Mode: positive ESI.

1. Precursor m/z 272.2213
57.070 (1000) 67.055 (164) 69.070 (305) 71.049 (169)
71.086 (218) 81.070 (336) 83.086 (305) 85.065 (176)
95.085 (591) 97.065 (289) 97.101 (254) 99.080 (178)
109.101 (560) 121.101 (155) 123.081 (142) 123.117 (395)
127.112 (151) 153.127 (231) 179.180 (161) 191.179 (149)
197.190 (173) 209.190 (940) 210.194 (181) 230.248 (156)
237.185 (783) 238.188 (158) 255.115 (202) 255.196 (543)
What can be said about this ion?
C15H30NO3+; most likely C15H26O3 as [M+NH4]+. No structure assigned. (p = 0.98). Retention time: 5.2 min.
Fragment ions: 57.070 C4H9+; 67.055 C5H7+; 69.070 C5H9+; 71.049 C4H7O+; 71.086 C5H11+; 81.070 C6H9+; 83.086 C6H11+; 85.065 C5H9O+; 95.085 C7H11+; 97.065 C6H9O+; 97.101 C7H13+; 99.080 C6H11O+; 109.101 C8H13+; 127.112 C8H15O+; 153.127 C10H17O+; 179.180 C13H23+; 191.179 C14H23+; 197.190 C13H25O+; 209.190 C14H25O+; 237.185 C15H25O2+; 255.196 C15H27O3+

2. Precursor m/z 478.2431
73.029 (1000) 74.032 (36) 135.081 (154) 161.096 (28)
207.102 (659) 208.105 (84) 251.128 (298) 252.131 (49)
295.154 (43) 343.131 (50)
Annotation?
C25H36NO8+; most likely C25H32O8 as [M+NH4]+. No structure assigned. Likely class: Benzene and substituted derivatives. (p = 0.96). Retention time: 5.2 min.
Fragment ions: 73.029 C3H5O2+; 135.081 C9H11O+; 207.102 C12H15O3+; 251.128 C14H19O4+; 295.154 C16H23O5+

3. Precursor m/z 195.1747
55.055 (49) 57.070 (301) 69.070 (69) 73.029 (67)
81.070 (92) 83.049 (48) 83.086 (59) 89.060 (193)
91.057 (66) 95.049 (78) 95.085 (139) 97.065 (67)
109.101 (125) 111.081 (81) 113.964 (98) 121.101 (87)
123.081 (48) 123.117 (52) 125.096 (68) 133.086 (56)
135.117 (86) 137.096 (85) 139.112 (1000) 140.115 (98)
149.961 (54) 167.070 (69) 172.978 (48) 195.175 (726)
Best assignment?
C13H23O+; most likely C13H22O as [M+H]+. No structure assigned. (p = 0.91). Retention time: 5.2 min.
Fragment ions: 55.055 C4H7+; 57.070 C4H9+; 69.070 C5H9+; 81.070 C6H9+; 83.049 C5H7O+; 83.086 C6H11+; 95.049 C6H7O+; 95.085 C7H11+; 97.065 C6H9O+; 109.101 C8H13+; 111.081 C7H11O+; 125.096 C8H13O+; 135.117 C10H15+; 137.096 C9H13O+; 139.112 C9H15O+; 195.175 C13H23O+ (precursor)

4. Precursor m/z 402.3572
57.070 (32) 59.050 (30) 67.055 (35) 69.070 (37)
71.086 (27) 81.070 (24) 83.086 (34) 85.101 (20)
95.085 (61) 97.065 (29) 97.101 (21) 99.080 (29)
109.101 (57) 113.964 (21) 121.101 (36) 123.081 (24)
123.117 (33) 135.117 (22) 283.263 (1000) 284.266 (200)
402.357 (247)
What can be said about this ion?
Composition C23H48NO4+; not identified further. (p = 0.99). Retention time: 5.3 min.
Fragment ions: 95.085 C7H11+; 109.101 C8H13+; 283.263 C18H35O2+; 402.357 C23H48NO4+ (precursor)
Chance of each structure for C23H48NO4 [M]+: 2-hexadecanoyloxyethyl-bis(2-hydroxyethyl)-methylazanium, CCCCCCCCCCCCCCCC(=O)OCC[N+](C)(CCO)CCO 0.37; not listed 0.63

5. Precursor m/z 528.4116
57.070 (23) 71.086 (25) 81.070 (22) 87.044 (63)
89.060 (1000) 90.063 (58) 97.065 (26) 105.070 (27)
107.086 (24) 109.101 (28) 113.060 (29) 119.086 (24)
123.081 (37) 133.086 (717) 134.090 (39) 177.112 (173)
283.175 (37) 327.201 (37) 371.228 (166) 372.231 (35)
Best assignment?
C26H58NO9+; most likely C26H54O9 as [M+NH4]+. No structure assigned. Likely class: Organooxygen compounds. (p = 0.96). Retention time: 5.3 min.
Fragment ions: 87.044 C4H7O2+; 89.060 C4H9O2+; 133.086 C6H13O3+; 177.112 C8H17O4+; 371.228 C16H35O9+
Chance of each structure for C26H54O9 [M+NH4]+: CCCCCCCCCCOCCOCCOCCOCCOCCOCCOCCOCCO 0.12; CCCCCCC(CCC)OCCOCCOCCOCCOCCOCCOCCOCCO 0.07; CCCCCCCCC(C)OCCOCCOCCOCCOCCOCCOCCOCCO (in silico) 0.04; not listed 0.77

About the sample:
Acquired on: Q Exactive
Study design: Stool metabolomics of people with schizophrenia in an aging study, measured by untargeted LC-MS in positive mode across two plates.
Run type: blank
Title: Schizophrenia and aging study
